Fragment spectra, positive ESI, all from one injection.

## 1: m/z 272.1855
m/z 57.0704 (I=100) (C4H9+) / m/z 59.0609 (I=31) / m/z 83.0859 (I=14) (C6H11+) / m/z 85.0650 (I=10) (C5H9O+) / m/z 103.0754 (I=11) (C5H11O2+) / m/z 125.0599 (I=10) (C7H9O2+) / m/z 125.0964 (I=59) (C8H13O+) / m/z 153.0914 (I=41) (C9H13O2+) / m/z 155.0705 (I=48) (C8H11O3+) / m/z 156.0742 (I=11) / m/z 211.1333 (I=86) (C12H19O3+ (loss of C2H7NO)) / m/z 212.1367 (I=22) / m/z 237.1483 (I=9) (C14H21O3+ (loss of H2O + NH3)) / m/z 255.1597 (I=31) (C14H23O4+ (loss of NH3))
Result: Likely formula C14H22O4 ([M+NH4]+, ion C14H26NO4+). Eluted at 182 s.

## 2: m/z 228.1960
m/z 57.0704 (I=39) (C4H9+) / m/z 67.0548 (I=22) (C5H7+) / m/z 69.0702 (I=31) (C5H9+) / m/z 71.0496 (I=21) (C4H7O+) / m/z 81.0701 (I=52) (C6H9+) / m/z 83.0858 (I=51) (C6H11+) / m/z 95.0857 (I=100) (C7H11+) / m/z 97.1015 (I=23) (C7H13+) / m/z 107.0858 (I=22) (C8H11+) / m/z 109.1014 (I=72) (C8H13+) / m/z 133.1016 (I=19) (C10H13+ (loss of C3H13NO2)) / m/z 163.9408 (I=21) / m/z 165.1645 (I=21) (C12H21+ (loss of CH5NO2)) / m/z 175.1488 (I=43) (C13H19+ (loss of 2 H2O + NH3))
Result: The ion is C13H26NO2+. Class: Fatty Acyls. Eluted at 187 s.

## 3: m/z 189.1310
m/z 55.0548 (I=9) (C4H7+) / m/z 57.0704 (I=8) (C4H9+) / m/z 62.9904 (I=14) (CH3OS+) / m/z 69.0703 (I=12) (C5H9+) / m/z 71.0859 (I=7) (C5H11+) / m/z 77.0059 (I=22) (C2H5OS+) / m/z 81.0701 (I=5) (C6H9+) / m/z 83.0857 (I=25) (C6H11+) / m/z 85.1017 (I=4) (C6H13+) / m/z 91.0211 (I=3) (C3H7OS+ (loss of C7H14)) / m/z 95.0857 (I=5) (C7H11+ (loss of C3H10OS)) / m/z 97.1014 (I=11) (C7H13+ (loss of C3H8OS)) / m/z 115.0577 (I=3) (C6H11S+ (loss of C4H10O)) / m/z 189.1309 (I=100) (precursor)
Result: Likely formula C10H20OS ([M+H]+, ion C10H21OS+). Eluted at 190 s.

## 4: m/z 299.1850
m/z 57.0704 (I=100) (C4H9+) / m/z 81.0701 (I=21) (C6H9+) / m/z 111.0445 (I=18) (C6H7O2+) / m/z 135.1171 (I=18) (C10H15+) / m/z 137.0963 (I=22) (C9H13O+) / m/z 139.1118 (I=21) (C9H15O+) / m/z 151.1121 (I=18) (C10H15O+) / m/z 167.0705 (I=18) (C9H11O3+) / m/z 167.1072 (I=52) (C10H15O2+) / m/z 169.0500 (I=24) (C8H9O4+) / m/z 179.1068 (I=42) (C11H15O2+) / m/z 197.0812 (I=20) (C10H13O4+) / m/z 207.1019 (I=23) / m/z 225.1131 (I=42) (C12H17O4+ (loss of C4H10O))
Result: Ion formula probably C16H27O5+. Eluted at 193 s.

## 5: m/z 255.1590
m/z 57.0704 (I=99) (C4H9+) / m/z 109.1010 (I=19) (C8H13+) / m/z 121.1014 (I=21) (C9H13+) / m/z 135.0807 (I=16) (C9H11O+) / m/z 137.0967 (I=17) (C9H13O+) / m/z 149.0961 (I=29) (C10H13O+) / m/z 153.0914 (I=19) (C9H13O2+) / m/z 177.0913 (I=29) (C11H13O2+ (loss of C3H10O2)) / m/z 181.0863 (I=67) (C10H13O3+ (loss of C4H10O)) / m/z 199.0968 (I=100) (C10H15O4+ (loss of C4H8)) / m/z 209.1538 (I=20) (C13H21O2+ (loss of CH2O2)) / m/z 215.1466 (I=33) / m/z 237.1491 (I=29) (C14H21O3+ (loss of H2O)) / m/z 255.1595 (I=83) (precursor)
Result: The ion is C14H23O4+. Eluted at 198 s.

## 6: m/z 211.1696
m/z 57.0704 (I=78) (C4H9+) / m/z 83.0493 (I=7) (C5H7O+) / m/z 95.0855 (I=7) (C7H11+) / m/z 99.0442 (I=37) (C5H7O2+) / m/z 109.1014 (I=16) (C8H13+) / m/z 133.1015 (I=4) / m/z 135.1170 (I=5) (C10H15+ (loss of C3H8O2)) / m/z 137.0964 (I=54) (C9H13O+ (loss of C4H10O)) / m/z 151.1126 (I=4) / m/z 155.1070 (I=100) (C9H15O2+ (loss of C4H8)) / m/z 168.0771 (I=8) / m/z 175.1490 (I=5) (C13H19+ (loss of 2 H2O)) / m/z 193.1594 (I=5) (C13H21O+ (loss of H2O)) / m/z 211.1696 (I=35) (precursor)
Result: Likely formula C13H22O2 ([M+H]+, ion C13H23O2+). Eluted at 205 s.

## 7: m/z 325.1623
m/z 57.0704 (I=20) (C4H9+) / m/z 153.0893 (I=4) / m/z 195.0631 (I=43) (C8H12NaO4+) / m/z 205.1221 (I=4) (C13H17O2+) / m/z 213.0737 (I=100) (C8H14NaO5+) / m/z 214.0770 (I=4) / m/z 289.1796 (I=4) / m/z 307.1900 (I=6) / m/z 325.1623 (I=68) (precursor)
Result: Likely formula C15H26O6 ([M+Na]+, ion C15H26NaO6+). Eluted at 206 s.

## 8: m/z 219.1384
m/z 121.0650 (I=5) (C8H9O+ (loss of C6H10O)) / m/z 135.0442 (I=4) / m/z 135.0806 (I=3) / m/z 149.0600 (I=4) / m/z 149.0964 (I=5) (C10H13O+ (loss of C4H6O)) / m/z 163.0756 (I=17) (C10H11O2+ (loss of C4H8)) / m/z 164.0835 (I=26) (C10H12O2+•) / m/z 177.0913 (I=100) (C11H13O2+ (loss of C3H6)) / m/z 178.0947 (I=6) / m/z 191.1069 (I=8) (C12H15O2+ (loss of C2H4)) / m/z 219.1385 (I=52) (precursor)
Result: The ion is C14H19O2+. Eluted at 206 s.
Possible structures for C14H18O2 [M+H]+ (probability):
  2,2,7,7-tetramethyl-3,6-dihydrofuro[3,2-g][1]benzofuran, CC1(C)Cc2ccc3c(c2O1)OC(C)(C)C3 (0.06)
  3,8-dimethyl-2,3,4,7,8,9-hexahydropyrano[2,3-g]chromene, CC1COc2cc3c(cc2C1)OCC(C)C3 (0.05)
  2,2-dimethyl-7-(2-methylprop-2-enoxy)-3H-1-benzofuran, C=C(C)COc1cccc2c1OC(C)(C)C2 (0.04)
  something else (0.85)

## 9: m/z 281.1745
m/z 57.0704 (I=10) (C4H9+) / m/z 73.0651 (I=13) (C4H9O+) / m/z 83.0494 (I=6) (C5H7O+) / m/z 109.1015 (I=7) (C8H13+) / m/z 121.1013 (I=4) (C9H13+) / m/z 165.0912 (I=21) (C10H13O2+) / m/z 167.1072 (I=18) (C10H15O2+) / m/z 195.1020 (I=13) (C11H15O3+ (loss of C5H10O)) / m/z 205.1232 (I=5) (C13H17O2+ (loss of C3H8O2)) / m/z 207.1023 (I=5) (C12H15O3+ (loss of C4H10O)) / m/z 221.1541 (I=100) (C14H21O2+ (loss of C2H4O2)) / m/z 222.1575 (I=7) / m/z 263.1644 (I=5) (C16H23O3+ (loss of H2O)) / m/z 281.1742 (I=15) (precursor)
Result: Likely formula C16H24O4 ([M+H]+, ion C16H25O4+). Eluted at 207 s.

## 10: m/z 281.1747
m/z 57.0704 (I=13) (C4H9+) / m/z 69.0702 (I=5) (C5H9+) / m/z 83.0494 (I=7) (C5H7O+) / m/z 109.1014 (I=6) (C8H13+) / m/z 139.1120 (I=5) (C9H15O+) / m/z 165.0913 (I=19) (C10H13O2+) / m/z 167.1069 (I=26) (C10H15O2+) / m/z 195.1019 (I=22) (C11H15O3+ (loss of C5H10O)) / m/z 205.1227 (I=12) (C13H17O2+ (loss of C3H8O2)) / m/z 207.1019 (I=15) (C12H15O3+ (loss of C4H10O)) / m/z 221.1541 (I=100) (C14H21O2+ (loss of C2H4O2)) / m/z 222.1574 (I=7) / m/z 223.1334 (I=6) (C13H19O3+ (loss of C3H6O)) / m/z 281.1748 (I=13) (precursor)
Result: Likely formula C16H24O4 ([M+H]+, ion C16H25O4+). Eluted at 217 s.

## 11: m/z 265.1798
m/z 57.0704 (I=25) (C4H9+) / m/z 107.0856 (I=2) (C8H11+) / m/z 119.0858 (I=2) (C9H11+) / m/z 127.0754 (I=2) (C7H11O2+) / m/z 135.1171 (I=3) (C10H15+) / m/z 163.1118 (I=4) (C11H15O+) / m/z 179.1070 (I=3) (C11H15O2+ (loss of C5H10O)) / m/z 181.1220 (I=2) (C11H17O2+ (loss of C5H8O)) / m/z 197.1174 (I=2) (C11H17O3+ (loss of C5H8)) / m/z 209.1173 (I=3) (C12H17O3+ (loss of C4H8)) / m/z 229.1590 (I=2) (C16H21O+ (loss of 2 H2O)) / m/z 247.1695 (I=23) (C16H23O2+ (loss of H2O)) / m/z 248.1731 (I=2) / m/z 265.1818 (I=100) (precursor)
Result: The ion is C16H25O3+. Eluted at 219 s.

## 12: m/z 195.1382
m/z 57.0704 (I=70) (C4H9+) / m/z 58.0656 (I=14) / m/z 95.0856 (I=36) (C7H11+) / m/z 107.0857 (I=15) (C8H11+ (loss of C4H8O2)) / m/z 109.1014 (I=100) (C8H13+ (loss of C4H6O2)) / m/z 111.0806 (I=44) (C7H11O+ (loss of C5H8O)) / m/z 113.9638 (I=14) / m/z 125.0963 (I=27) (C8H13O+ (loss of C4H6O)) / m/z 135.0442 (I=43) / m/z 139.0755 (I=30) (C8H11O2+ (loss of C4H8)) / m/z 149.1328 (I=53) (C11H17+ (loss of CH2O2)) / m/z 151.1483 (I=17) (C11H19+ (loss of CO2)) / m/z 167.1432 (I=40) (C11H19O+ (loss of CO)) / m/z 195.1385 (I=20) (precursor)
Result: The ion is C12H19O2+. Eluted at 221 s.

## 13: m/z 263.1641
m/z 57.0704 (I=25) (C4H9+) / m/z 119.0861 (I=2) (C9H11+) / m/z 147.0807 (I=20) (C10H11O+) / m/z 165.0913 (I=7) (C10H13O2+ (loss of C6H10O)) / m/z 189.0912 (I=3) (C12H13O2+ (loss of C4H10O)) / m/z 203.1434 (I=2) (C14H19O+ (loss of C2H4O2)) / m/z 207.1020 (I=26) (C12H15O3+ (loss of C4H8)) / m/z 208.1056 (I=1) / m/z 217.1624 (I=4) / m/z 218.1658 (I=2) / m/z 221.1541 (I=1) / m/z 229.1227 (I=1) (C15H17O2+ (loss of CH6O)) / m/z 263.1647 (I=100) (precursor)
Result: The ion is C16H23O3+. Eluted at 225 s.

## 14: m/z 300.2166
m/z 57.0704 (I=3) / m/z 139.1119 (I=10) (C9H15O+) / m/z 163.1120 (I=4) / m/z 165.1277 (I=3) / m/z 167.1069 (I=100) (C10H15O2+) / m/z 168.1102 (I=4) / m/z 181.1225 (I=5) (C11H17O2+) / m/z 191.1068 (I=7) / m/z 209.1175 (I=19) / m/z 283.1902 (I=16) (C16H27O4+ (loss of NH3))
Result: Likely formula C16H26O4 ([M+NH4]+, ion C16H30NO4+). Eluted at 226 s.

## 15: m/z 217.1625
m/z 55.0548 (I=7) (C4H7+) / m/z 57.0704 (I=6) (C4H9+) / m/z 62.9903 (I=4) (CH3OS+) / m/z 69.0703 (I=22) (C5H9+) / m/z 71.0859 (I=3) (C5H11+) / m/z 77.0059 (I=25) (C2H5OS+) / m/z 81.0701 (I=3) (C6H9+) / m/z 83.0857 (I=14) (C6H11+) / m/z 85.1014 (I=4) (C6H13+) / m/z 87.0264 (I=3) (C4H7S+) / m/z 95.0856 (I=3) (C7H11+) / m/z 97.1013 (I=14) (C7H13+) / m/z 111.1169 (I=7) (C8H15+) / m/z 217.1625 (I=100) (precursor)
Result: Likely formula C12H24OS ([M+H]+, ion C12H25OS+). Eluted at 229 s.
Possible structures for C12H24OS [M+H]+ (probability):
  CCCCCCCCCCCC=S=O (in silico) (0.10)
  something else (0.90)

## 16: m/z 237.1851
m/z 57.0704 (I=69) (C4H9+) / m/z 95.0856 (I=3) / m/z 109.1013 (I=5) (C8H13+) / m/z 111.0808 (I=3) / m/z 121.1017 (I=3) / m/z 181.1226 (I=100) (C11H17O2+ (loss of C4H8)) / m/z 182.1259 (I=5) / m/z 237.1844 (I=5) (precursor)
Result: Likely formula C15H24O2 ([M+H]+, ion C15H25O2+). Eluted at 239 s.
Possible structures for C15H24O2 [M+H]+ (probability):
  2,6-di-tert-butyl-4-methoxyphenol, COc1cc(C(C)(C)C)c(O)c(C(C)(C)C)c1 (0.07)
  BHT-OH, CC1(O)C=C(C(C)(C)C)C(=O)C(C(C)(C)C)=C1 (0.04)
  something else (0.89)

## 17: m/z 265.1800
m/z 57.0705 (I=100) (C4H9+) / m/z 71.0860 (I=18) (C5H11+) / m/z 95.0856 (I=24) (C7H11+) / m/z 107.0857 (I=17) (C8H11+) / m/z 109.1013 (I=17) (C8H13+) / m/z 121.1016 (I=15) (C9H13+) / m/z 165.0911 (I=23) (C10H13O2+) / m/z 174.0919 (I=33) / m/z 177.0740 (I=27) / m/z 191.1072 (I=23) (C12H15O2+ (loss of C4H10O)) / m/z 205.1233 (I=14) (C13H17O2+ (loss of C3H8O)) / m/z 209.1176 (I=44) (C12H17O3+ (loss of C4H8)) / m/z 247.1697 (I=29) (C16H23O2+ (loss of H2O)) / m/z 265.1811 (I=54) (precursor)
Result: The ion is C16H25O3+. Eluted at 252 s.

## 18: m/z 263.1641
m/z 57.0704 (I=11) (C4H9+) / m/z 81.0702 (I=2) (C6H9+) / m/z 95.0859 (I=2) (C7H11+) / m/z 159.0808 (I=2) (C11H11O+) / m/z 177.0918 (I=6) (C11H13O2+ (loss of C5H10O)) / m/z 189.0912 (I=12) (C12H13O2+ (loss of C4H10O)) / m/z 206.1300 (I=2) (C13H18O2+•) / m/z 207.1023 (I=7) (C12H15O3+ (loss of C4H8)) / m/z 207.1377 (I=2) (C13H19O2+ (loss of C3H4O)) / m/z 221.1186 (I=4) (C13H17O3+ (loss of C3H6)) / m/z 235.1699 (I=2) (C15H23O2+ (loss of CO)) / m/z 245.1547 (I=5) (C16H21O2+ (loss of H2O)) / m/z 246.1433 (I=2) / m/z 263.1646 (I=100) (precursor)
Result: The ion is C16H23O3+. Eluted at 256 s.
Possible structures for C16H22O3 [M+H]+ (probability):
  4,7-ditert-butyl-5-hydroxy-3H-1-benzofuran-2-one, CC(C)(C)c1cc(O)c(C(C)(C)C)c2c1OC(=O)C2 (0.06)
  5,7-ditert-butyl-3-hydroxy-3H-1-benzofuran-2-one, CC(C)(C)c1cc2c(c(C(C)(C)C)c1)OC(=O)C2O (0.04)
  comosusol B, C=CC(C)(C)c1cc(O)c(C=CC(C)(C)O)cc1O (0.03)
  something else (0.87)

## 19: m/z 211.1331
m/z 57.0340 (I=11) (C3H5O+) / m/z 57.0704 (I=40) (C4H9+) / m/z 81.0338 (I=10) (C5H5O+) / m/z 81.0702 (I=5) (C6H9+) / m/z 105.0337 (I=7) (C7H5O+) / m/z 109.0650 (I=16) (C7H9O+) / m/z 111.0442 (I=40) (C6H7O2+) / m/z 113.0599 (I=18) (C6H9O2+ (loss of C6H10O)) / m/z 137.0599 (I=46) (C8H9O2+ (loss of C4H10O)) / m/z 137.0963 (I=17) (C9H13O+ (loss of C3H6O2)) / m/z 155.0706 (I=100) (C8H11O3+ (loss of C4H8)) / m/z 165.1277 (I=36) (C11H17O+ (loss of CH2O2)) / m/z 193.1226 (I=66) (C12H17O2+ (loss of H2O)) / m/z 211.1332 (I=73) (precursor)
Result: The ion is C12H19O3+. Eluted at 261 s.

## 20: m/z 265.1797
m/z 57.0704 (I=23) (C4H9+) / m/z 153.0548 (I=37) (C8H9O3+) / m/z 191.1067 (I=3) / m/z 209.1176 (I=100) (C12H17O3+ (loss of C4H8)) / m/z 210.1211 (I=6) / m/z 247.1691 (I=3) / m/z 265.1798 (I=10) (precursor)
Result: The ion is C16H25O3+. Class: Benzene and substituted derivatives. Eluted at 267 s.

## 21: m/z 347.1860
m/z 57.0704 (I=34) (C4H9+) / m/z 85.0286 (I=9) (C4H5O2+) / m/z 95.0855 (I=9) (C7H11+) / m/z 109.1015 (I=8) (C8H13+) / m/z 125.0599 (I=10) (C7H9O2+) / m/z 139.0756 (I=86) (C8H11O2+) / m/z 217.1231 (I=13) (C14H17O2+) / m/z 231.1018 (I=20) (C14H15O3+) / m/z 245.1176 (I=21) (C15H17O3+) / m/z 255.1020 (I=11) / m/z 259.0962 (I=8) (C15H15O4+ (loss of C5H12O)) / m/z 263.1278 (I=15) (C15H19O4+ (loss of C5H8O)) / m/z 273.1123 (I=100) (C16H17O4+ (loss of C4H10O)) / m/z 329.1760 (I=19) (C20H25O4+ (loss of H2O))
Result: The ion is C20H27O5+. Eluted at 269 s.

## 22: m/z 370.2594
m/z 57.0704 (I=99) (C4H9+) / m/z 81.0702 (I=21) (C6H9+) / m/z 95.0859 (I=26) (C7H11+) / m/z 101.0711 (I=33) / m/z 103.0389 (I=34) (C4H7O3+) / m/z 109.1015 (I=24) (C8H13+) / m/z 123.1168 (I=36) (C9H15+) / m/z 133.0647 (I=20) (C9H9O+) / m/z 149.0966 (I=53) (C10H13O+) / m/z 177.0914 (I=79) (C11H13O2+) / m/z 193.1224 (I=57) (C12H17O2+) / m/z 195.1382 (I=100) (C12H19O2+) / m/z 241.1071 (I=56) (C12H17O5+) / m/z 353.2329 (I=30) (C20H33O5+ (loss of NH3))
Result: The ion is C20H36NO5+. Eluted at 270 s.

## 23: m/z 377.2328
m/z 57.0704 (I=41) (C4H9+) / m/z 95.0856 (I=8) (C7H11+) / m/z 127.0393 (I=29) (C6H7O3+) / m/z 134.0602 (I=12) / m/z 151.0758 (I=8) (C9H11O2+) / m/z 233.1545 (I=4) / m/z 247.0950 (I=7) / m/z 301.1797 (I=90) (C19H25O3+ (loss of C3H8O2)) / m/z 303.1590 (I=100) (C18H23O4+ (loss of C4H10O)) / m/z 304.1624 (I=11) / m/z 321.1689 (I=4) / m/z 333.2065 (I=25) (C20H29O4+ (loss of C2H4O)) / m/z 345.1695 (I=4) / m/z 377.2295 (I=9) (precursor)
Result: Ion formula probably C22H33O5+. Eluted at 270 s.

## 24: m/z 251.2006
m/z 57.0704 (I=100) (C4H9+) / m/z 58.0736 (I=4) / m/z 111.0807 (I=3) / m/z 137.0600 (I=8) (C8H9O2+) / m/z 139.0755 (I=19) (C8H11O2+) / m/z 153.0912 (I=21) (C9H13O2+ (loss of C7H14)) / m/z 167.1436 (I=7) (C11H19O+ (loss of C5H8O)) / m/z 177.0912 (I=18) / m/z 191.1433 (I=9) (C13H19O+ (loss of C3H8O)) / m/z 191.1793 (I=4) / m/z 193.1226 (I=10) (C12H17O2+ (loss of C4H10)) / m/z 194.1264 (I=9) / m/z 195.1022 (I=3) / m/z 209.1539 (I=25) (C13H21O2+ (loss of C3H6))
Result: Likely formula C16H26O2 ([M+H]+, ion C16H27O2+). Eluted at 274 s.
Possible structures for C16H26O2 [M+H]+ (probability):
  1,4-ditert-butyl-2,5-dimethoxybenzene, COc1cc(C(C)(C)C)c(OC)cc1C(C)(C)C (0.31)
  something else (0.69)

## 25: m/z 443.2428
m/z 57.0704 (I=70) (C4H9+) / m/z 123.0807 (I=6) (C8H11O+) / m/z 193.1221 (I=4) / m/z 243.1007 (I=4) (C15H15O3+) / m/z 285.1117 (I=9) (C17H17O4+) / m/z 289.1786 (I=4) (C18H25O3+) / m/z 307.1908 (I=4) (C18H27O4+) / m/z 323.1641 (I=12) (C21H23O3+) / m/z 325.2013 (I=6) (C18H29O5+) / m/z 341.1754 (I=100) (C21H25O4+) / m/z 342.1784 (I=12) / m/z 397.2383 (I=15) (C25H33O4+ (loss of CH2O2)) / m/z 425.2322 (I=7) (C26H33O5+ (loss of H2O)) / m/z 443.2409 (I=18) (precursor)
Result: The ion is C26H35O6+. Eluted at 274 s.

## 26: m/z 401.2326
m/z 57.0704 (I=100) (C4H9+) / m/z 199.1120 (I=4) (C14H15O+) / m/z 215.1070 (I=9) (C14H15O2+) / m/z 243.1017 (I=73) (C15H15O3+) / m/z 244.1051 (I=5) / m/z 255.1744 (I=25) (C18H23O+) / m/z 271.1692 (I=9) (C18H23O2+) / m/z 299.1639 (I=81) (C19H23O3+) / m/z 300.1676 (I=7) / m/z 311.2368 (I=21) (C22H31O+ (loss of C2H2O4)) / m/z 345.1704 (I=13) (C20H25O5+ (loss of C4H8)) / m/z 401.2311 (I=12) (precursor)
Result: The ion is C24H33O5+. Eluted at 274 s.

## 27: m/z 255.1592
m/z 57.0704 (I=11) (C4H9+) / m/z 83.0857 (I=4) / m/z 95.0856 (I=6) (C7H11+) / m/z 109.1014 (I=16) (C8H13+) / m/z 125.0963 (I=5) (C8H13O+) / m/z 137.0964 (I=6) (C9H13O+) / m/z 139.0756 (I=11) (C8H11O2+) / m/z 149.1328 (I=11) (C11H17+) / m/z 151.1484 (I=11) (C11H19+) / m/z 167.1433 (I=7) (C11H19O+ (loss of C3H4O3)) / m/z 193.1589 (I=4) / m/z 195.1383 (I=100) (C12H19O2+ (loss of C2H4O2)) / m/z 196.1415 (I=5) / m/z 255.1588 (I=9) (precursor)
Result: The ion is C14H23O4+. Eluted at 279 s.

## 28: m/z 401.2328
m/z 57.0705 (I=20) (C4H9+) / m/z 243.1017 (I=6) (C15H15O3+) / m/z 289.1071 (I=100) (C16H17O5+) / m/z 290.1103 (I=10) / m/z 299.1642 (I=5) (C19H23O3+) / m/z 327.1582 (I=4) (C20H23O4+ (loss of C4H10O)) / m/z 345.1704 (I=93) (C20H25O5+ (loss of C4H8)) / m/z 346.1732 (I=10) / m/z 383.2217 (I=8) (C24H31O4+ (loss of H2O)) / m/z 401.2329 (I=14) (precursor)
Result: Ion formula probably C24H33O5+. Eluted at 289 s.

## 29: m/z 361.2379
m/z 57.0705 (I=8) (C4H9+) / m/z 155.0706 (I=11) (C8H11O3+) / m/z 233.1541 (I=8) (C15H21O2+) / m/z 329.2114 (I=100) (C21H29O3+ (loss of CH4O)) / m/z 330.2147 (I=11)
Result: Likely formula C22H32O4 ([M+H]+, ion C22H33O4+). Eluted at 295 s.

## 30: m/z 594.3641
m/z 57.0704 (I=85) (C4H9+) / m/z 189.0549 (I=6) (C11H9O3+) / m/z 217.1227 (I=12) (C14H17O2+) / m/z 245.1173 (I=23) (C15H17O3+) / m/z 263.1280 (I=15) (C15H19O4+) / m/z 273.1846 (I=7) (C18H25O2+) / m/z 275.1636 (I=6) (C17H23O3+) / m/z 291.1225 (I=7) (C16H19O5+) / m/z 301.1796 (I=100) (C19H25O3+) / m/z 302.1832 (I=10) / m/z 315.1585 (I=13) (C19H23O4+) / m/z 347.1861 (I=12) (C20H27O5+) / m/z 385.2376 (I=6) (C24H33O4+) / m/z 531.3310 (I=6) (C31H47O7+ (loss of CH5NO2))
Result: Likely formula C32H48O9 ([M+NH4]+, ion C32H52NO9+). Eluted at 305 s.

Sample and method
Source given for the study: environmental samples
Instrument: Q Exactive
Preparation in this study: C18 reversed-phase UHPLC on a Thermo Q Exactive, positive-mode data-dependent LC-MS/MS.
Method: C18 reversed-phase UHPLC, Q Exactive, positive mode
Study: EMP 500 Metabolomics
MassIVE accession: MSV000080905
